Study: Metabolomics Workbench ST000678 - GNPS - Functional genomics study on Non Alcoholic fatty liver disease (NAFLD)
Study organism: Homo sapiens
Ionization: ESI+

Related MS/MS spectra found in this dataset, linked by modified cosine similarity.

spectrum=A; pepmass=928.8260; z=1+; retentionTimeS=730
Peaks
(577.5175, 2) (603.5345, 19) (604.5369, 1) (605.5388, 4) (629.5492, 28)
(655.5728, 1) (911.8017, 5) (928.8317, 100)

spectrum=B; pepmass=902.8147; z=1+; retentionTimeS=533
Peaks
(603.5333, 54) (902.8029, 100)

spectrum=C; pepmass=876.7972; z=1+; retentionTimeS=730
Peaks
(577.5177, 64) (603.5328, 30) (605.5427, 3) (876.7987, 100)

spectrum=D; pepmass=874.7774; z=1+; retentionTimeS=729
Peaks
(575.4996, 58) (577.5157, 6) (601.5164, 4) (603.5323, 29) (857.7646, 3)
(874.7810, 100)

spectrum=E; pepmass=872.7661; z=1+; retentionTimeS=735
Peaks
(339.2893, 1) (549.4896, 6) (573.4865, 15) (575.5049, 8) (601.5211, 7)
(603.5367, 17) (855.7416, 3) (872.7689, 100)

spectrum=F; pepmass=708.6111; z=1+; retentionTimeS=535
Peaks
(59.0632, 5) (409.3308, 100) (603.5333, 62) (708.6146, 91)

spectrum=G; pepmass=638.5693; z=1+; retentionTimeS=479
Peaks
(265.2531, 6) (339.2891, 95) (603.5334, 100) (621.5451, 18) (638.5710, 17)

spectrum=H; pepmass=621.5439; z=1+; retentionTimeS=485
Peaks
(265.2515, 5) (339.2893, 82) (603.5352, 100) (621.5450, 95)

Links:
C = F +C12H24 (168.1862)
C = G +C16H30O (238.2280)
C = D +H2 (2.0198)
A = C +C4H4 (52.0288)
B = C +C2H2 (26.0175)
G = H +H3N (17.0254)
D = E +H2 (2.0114)

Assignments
C: Peaks explained: 603.5328 C39H71O4+, 577.5177 C37H69O4+. Level 3: TG 52:2 | C55H102O6 | [M+NH4]+.
F: Likely formula C43H78O6 ([M+NH4]+, ion C43H82NO6+). Likely class: Glycerolipids.
G: diacylglycerol; DG 18:1_18:1; C39H72O5; [M+NH4]+.
D: Likely formula C55H100O6 ([M+NH4]+, ion C55H104NO6+). Likely class: Glycerolipids.
A: triacylglycerol; TG 56:4; C59H106O6; [M+NH4]+. Only the total of carbons and double bonds is known.
B: Lipid: TG 54:3 (C57H104O6, [M+NH4]+).
H: The ion is C39H73O5+. This ion alone may not settle the call.
E: Fragment formulas: 603.5367 C39H71O4+, 575.5049 C37H67O4+, 573.4865 C37H65O4+. [M+NH4]+ of TG 52:4, C55H98O6 (rule-based lipid annotation).
